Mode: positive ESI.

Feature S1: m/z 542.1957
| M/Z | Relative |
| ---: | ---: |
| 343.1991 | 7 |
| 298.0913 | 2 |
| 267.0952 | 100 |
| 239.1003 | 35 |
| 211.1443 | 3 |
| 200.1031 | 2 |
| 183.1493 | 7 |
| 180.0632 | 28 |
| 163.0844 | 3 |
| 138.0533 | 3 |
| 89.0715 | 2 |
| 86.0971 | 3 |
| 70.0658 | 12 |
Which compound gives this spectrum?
Not annotated. Elutes at 308 s.

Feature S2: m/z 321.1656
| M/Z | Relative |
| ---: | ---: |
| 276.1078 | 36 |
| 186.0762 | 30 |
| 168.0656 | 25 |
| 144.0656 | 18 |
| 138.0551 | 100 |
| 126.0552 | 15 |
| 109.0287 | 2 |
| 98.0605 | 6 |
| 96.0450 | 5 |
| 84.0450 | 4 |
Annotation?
Ion formula C13H25N2O7+; adduct and structure open. Class: Organooxygen compounds. Elutes at 313 s.

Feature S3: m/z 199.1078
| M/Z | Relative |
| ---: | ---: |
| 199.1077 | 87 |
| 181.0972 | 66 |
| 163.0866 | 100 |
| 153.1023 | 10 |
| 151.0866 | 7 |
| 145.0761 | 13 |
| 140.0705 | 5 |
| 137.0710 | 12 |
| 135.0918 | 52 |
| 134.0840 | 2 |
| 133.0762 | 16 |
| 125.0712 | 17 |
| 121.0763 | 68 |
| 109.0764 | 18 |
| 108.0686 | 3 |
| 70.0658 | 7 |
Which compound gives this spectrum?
C9H15N2O3+; most likely C9H14N2O3 as [M+H]+. No structure assigned. Class: Diazines. Elutes at 313 s.
Candidates for C9H14N2O3 [M+H]+, with the chance of each: 2-Methyl-3-(2',3',4'-trihydroxybutyl)pyrazine, Cc1nccnc1CC(O)C(O)CO, p=0.26 | 4-(6-methylpyrazin-2-yl)butane-1,2,3-triol, Cc1cncc(CC(O)C(O)CO)n1, p=0.22 | none of these, p=0.52

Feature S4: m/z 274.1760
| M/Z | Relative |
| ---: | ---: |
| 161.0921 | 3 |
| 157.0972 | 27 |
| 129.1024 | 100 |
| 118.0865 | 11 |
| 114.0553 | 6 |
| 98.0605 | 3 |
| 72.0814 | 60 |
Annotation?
C12H24N3O4+; most likely C12H23N3O4 as [M+H]+. No structure assigned. Elutes at 315 s.
Candidates for C12H23N3O4 [M+H]+, with the chance of each: Gly-Val-Val, CC(C)C(NC(=O)C(NC(=O)CN)C(C)C)C(=O)O, p=0.45 | Val-Gly-Val, CC(C)C(N)C(=O)NCC(=O)NC(C(=O)O)C(C)C, p=0.05 | none of these, p=0.50

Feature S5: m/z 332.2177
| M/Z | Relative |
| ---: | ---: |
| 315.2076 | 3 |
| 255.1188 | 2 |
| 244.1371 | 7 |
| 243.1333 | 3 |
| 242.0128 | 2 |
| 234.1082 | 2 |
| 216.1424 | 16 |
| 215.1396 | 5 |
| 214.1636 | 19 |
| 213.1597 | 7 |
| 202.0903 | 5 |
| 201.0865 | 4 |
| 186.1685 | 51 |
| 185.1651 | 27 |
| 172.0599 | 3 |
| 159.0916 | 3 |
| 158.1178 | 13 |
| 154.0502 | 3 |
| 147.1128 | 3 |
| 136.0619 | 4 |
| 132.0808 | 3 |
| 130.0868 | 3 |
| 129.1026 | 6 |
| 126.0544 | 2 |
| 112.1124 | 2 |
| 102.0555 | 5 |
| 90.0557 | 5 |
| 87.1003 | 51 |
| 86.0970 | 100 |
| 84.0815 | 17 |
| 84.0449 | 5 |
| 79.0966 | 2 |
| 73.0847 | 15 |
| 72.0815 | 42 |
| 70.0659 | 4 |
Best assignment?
C15H30N3O5+; most likely C15H29N3O5 as [M+H]+. No structure assigned. Elutes at 317 s.

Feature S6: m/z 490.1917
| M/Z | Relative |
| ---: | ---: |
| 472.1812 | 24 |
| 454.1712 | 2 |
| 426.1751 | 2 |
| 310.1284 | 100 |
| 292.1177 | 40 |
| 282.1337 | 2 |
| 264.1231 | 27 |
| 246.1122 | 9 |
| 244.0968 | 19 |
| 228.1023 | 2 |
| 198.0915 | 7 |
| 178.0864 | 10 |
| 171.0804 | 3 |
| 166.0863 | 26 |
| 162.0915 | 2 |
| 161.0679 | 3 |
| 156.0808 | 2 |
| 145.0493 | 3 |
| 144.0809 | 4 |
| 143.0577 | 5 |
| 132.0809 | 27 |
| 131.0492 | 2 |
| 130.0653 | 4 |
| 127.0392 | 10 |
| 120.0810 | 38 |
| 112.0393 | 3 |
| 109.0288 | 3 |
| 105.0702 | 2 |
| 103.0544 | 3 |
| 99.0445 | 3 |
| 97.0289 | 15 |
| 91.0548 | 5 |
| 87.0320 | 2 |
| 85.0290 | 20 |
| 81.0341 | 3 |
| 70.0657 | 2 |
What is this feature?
Ion formula C21H32NO12+; adduct and structure open. Elutes at 318 s.

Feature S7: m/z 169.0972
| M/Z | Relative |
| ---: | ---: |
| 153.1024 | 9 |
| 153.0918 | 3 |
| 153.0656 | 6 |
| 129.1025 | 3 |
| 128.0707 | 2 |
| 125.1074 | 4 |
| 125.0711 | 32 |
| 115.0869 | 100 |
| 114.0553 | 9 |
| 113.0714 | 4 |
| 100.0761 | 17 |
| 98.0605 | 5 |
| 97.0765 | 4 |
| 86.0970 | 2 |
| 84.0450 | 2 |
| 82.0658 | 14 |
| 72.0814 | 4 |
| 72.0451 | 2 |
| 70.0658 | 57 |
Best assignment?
Ion formula C8H13N2O2+; adduct and structure open. Elutes at 323 s.

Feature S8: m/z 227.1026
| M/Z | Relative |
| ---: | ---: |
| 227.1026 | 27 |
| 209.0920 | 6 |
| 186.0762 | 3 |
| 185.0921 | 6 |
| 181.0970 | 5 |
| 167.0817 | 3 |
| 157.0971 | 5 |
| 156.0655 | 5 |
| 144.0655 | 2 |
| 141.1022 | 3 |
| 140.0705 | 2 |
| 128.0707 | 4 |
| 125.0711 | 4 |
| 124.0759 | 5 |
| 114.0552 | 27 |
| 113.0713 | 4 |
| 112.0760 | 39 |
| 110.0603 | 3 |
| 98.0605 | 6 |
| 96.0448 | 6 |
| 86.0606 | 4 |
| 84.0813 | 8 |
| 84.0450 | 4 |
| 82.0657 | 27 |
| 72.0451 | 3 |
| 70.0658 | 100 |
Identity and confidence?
Ion formula C10H15N2O4+; adduct and structure open. Class: Carboxylic acids and derivatives. Elutes at 326 s.

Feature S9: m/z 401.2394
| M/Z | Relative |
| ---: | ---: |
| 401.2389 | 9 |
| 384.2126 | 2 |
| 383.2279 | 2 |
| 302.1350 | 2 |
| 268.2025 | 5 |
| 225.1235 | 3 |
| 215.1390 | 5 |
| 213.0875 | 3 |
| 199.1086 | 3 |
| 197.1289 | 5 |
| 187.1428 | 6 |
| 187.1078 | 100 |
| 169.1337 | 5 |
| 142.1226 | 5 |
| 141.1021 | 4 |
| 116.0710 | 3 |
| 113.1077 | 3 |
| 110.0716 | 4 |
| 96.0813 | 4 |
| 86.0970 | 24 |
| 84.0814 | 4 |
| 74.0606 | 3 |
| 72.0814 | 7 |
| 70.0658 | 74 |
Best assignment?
C18H33N4O6+; most likely C18H32N4O6 as [M+H]+. No structure assigned. Class: Polypeptides. Elutes at 327 s.
Candidates for C18H32N4O6 [M+H]+, with the chance of each: CC(C)CC(N)C(=O)NC(C(=O)N1CCCC1C(=O)NC(C)C(=O)O)C(C)O (in silico), p=0.07 | CCC(C)C(N)C(=O)NC(C(=O)N1CCCC1C(=O)NC(C)C(=O)O)C(C)O (in silico), p=0.03 | none of these, p=0.90

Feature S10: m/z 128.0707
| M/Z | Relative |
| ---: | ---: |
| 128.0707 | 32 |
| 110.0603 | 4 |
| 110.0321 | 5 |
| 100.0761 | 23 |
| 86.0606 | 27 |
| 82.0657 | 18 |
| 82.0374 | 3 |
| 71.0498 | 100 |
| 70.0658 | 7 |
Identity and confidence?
Ion formula C6H10NO2+; adduct and structure open. Elutes at 329 s.

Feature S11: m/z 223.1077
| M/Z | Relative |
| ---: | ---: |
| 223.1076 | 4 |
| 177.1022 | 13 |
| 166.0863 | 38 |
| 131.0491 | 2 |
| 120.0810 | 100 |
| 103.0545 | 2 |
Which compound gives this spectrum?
Level 2: Glycyl-L-phenylalanine | C11H14N2O3 | [M+H]+ | NCC(=O)NC(Cc1ccccc1)C(=O)O. Class: Organic acids and derivatives / Carboxylic acids and derivatives. Elutes at 330 s.

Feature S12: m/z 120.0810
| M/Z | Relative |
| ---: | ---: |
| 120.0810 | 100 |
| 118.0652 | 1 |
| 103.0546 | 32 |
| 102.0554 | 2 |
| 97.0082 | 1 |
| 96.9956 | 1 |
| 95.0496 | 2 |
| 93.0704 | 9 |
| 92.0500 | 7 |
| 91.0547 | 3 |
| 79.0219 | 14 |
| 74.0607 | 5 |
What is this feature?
Ion formula C8H10N+; adduct and structure open. May be an in-source fragment. Elutes at 333 s.

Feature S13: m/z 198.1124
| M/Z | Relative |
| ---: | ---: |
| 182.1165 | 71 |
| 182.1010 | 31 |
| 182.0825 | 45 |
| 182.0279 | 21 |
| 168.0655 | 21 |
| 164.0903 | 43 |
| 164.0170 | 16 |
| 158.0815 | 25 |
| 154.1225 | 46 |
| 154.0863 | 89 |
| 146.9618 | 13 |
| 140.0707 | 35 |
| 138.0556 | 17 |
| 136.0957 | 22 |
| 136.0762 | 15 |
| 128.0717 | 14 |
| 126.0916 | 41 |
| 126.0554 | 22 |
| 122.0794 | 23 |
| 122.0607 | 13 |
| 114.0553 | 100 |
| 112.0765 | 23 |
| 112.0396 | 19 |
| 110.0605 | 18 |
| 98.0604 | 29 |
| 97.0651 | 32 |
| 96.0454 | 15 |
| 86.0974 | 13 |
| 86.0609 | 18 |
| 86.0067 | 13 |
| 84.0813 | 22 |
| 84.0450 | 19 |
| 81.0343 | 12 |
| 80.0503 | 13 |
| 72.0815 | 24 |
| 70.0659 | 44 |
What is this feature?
Ion formula C10H16NO3+; adduct and structure open. Elutes at 334 s.

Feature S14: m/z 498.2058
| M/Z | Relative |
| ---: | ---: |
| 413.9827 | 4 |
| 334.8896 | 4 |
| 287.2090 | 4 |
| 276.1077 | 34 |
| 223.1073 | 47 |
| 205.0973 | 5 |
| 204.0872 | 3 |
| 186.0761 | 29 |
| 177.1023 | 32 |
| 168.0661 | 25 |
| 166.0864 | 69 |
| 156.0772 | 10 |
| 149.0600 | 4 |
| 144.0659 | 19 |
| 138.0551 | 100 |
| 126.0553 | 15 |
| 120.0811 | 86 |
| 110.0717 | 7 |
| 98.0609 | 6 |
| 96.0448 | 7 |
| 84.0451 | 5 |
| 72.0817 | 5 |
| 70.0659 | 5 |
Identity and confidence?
C22H32N3O10+; most likely C22H31N3O10 as [M+H]+. No structure assigned. Class: Carboxylic acids and derivatives. Elutes at 334 s.

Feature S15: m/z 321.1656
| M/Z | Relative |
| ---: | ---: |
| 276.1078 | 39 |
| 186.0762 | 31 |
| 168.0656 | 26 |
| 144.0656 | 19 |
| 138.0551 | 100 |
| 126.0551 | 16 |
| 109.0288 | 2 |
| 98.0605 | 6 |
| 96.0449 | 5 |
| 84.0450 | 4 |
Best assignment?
Ion formula C13H25N2O7+; adduct and structure open. Class: Organooxygen compounds. Elutes at 337 s.

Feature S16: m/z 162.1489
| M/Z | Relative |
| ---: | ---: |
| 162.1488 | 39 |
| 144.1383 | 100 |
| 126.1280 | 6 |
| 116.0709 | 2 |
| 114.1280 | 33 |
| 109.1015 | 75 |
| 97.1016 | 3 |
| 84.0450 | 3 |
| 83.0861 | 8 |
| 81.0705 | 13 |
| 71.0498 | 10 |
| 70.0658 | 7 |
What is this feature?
C8H20NO2+; most likely C8H19NO2 as [M+H]+. No structure assigned. Elutes at 339 s.

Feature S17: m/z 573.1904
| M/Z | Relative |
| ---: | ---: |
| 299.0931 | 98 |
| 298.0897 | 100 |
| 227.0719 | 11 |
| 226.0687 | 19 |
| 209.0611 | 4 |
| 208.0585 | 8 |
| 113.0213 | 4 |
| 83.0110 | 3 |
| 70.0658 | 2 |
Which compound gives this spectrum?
Unassigned. Elutes at 342 s.

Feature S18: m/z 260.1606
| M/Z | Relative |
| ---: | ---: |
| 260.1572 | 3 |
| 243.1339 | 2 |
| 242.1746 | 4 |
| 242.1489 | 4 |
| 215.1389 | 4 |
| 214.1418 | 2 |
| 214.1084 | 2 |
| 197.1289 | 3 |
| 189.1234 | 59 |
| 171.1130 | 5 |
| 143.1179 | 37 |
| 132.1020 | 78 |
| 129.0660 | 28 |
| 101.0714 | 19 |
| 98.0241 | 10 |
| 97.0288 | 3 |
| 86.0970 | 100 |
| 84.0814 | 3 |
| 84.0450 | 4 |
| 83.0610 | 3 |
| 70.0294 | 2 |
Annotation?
C11H22N3O4+; most likely C11H21N3O4 as [M+H]+. No structure assigned. Class: Polypeptides. Elutes at 345 s.
Candidates for C11H21N3O4 [M+H]+, with the chance of each: Ala-Gly-Leu, CC(C)CC(NC(=O)CNC(=O)C(C)N)C(=O)O, p=0.45 | Ala-Gly-Ile, CCC(C)C(NC(=O)CNC(=O)C(C)N)C(=O)O, p=0.07 | none of these, p=0.48

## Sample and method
Species: Streptomyces clavuligerus
Strain: ATCC 27064
Genotype: wild type
Data set: Streptomyces clavuligerus Lab
Keywords: Specialized metabolites
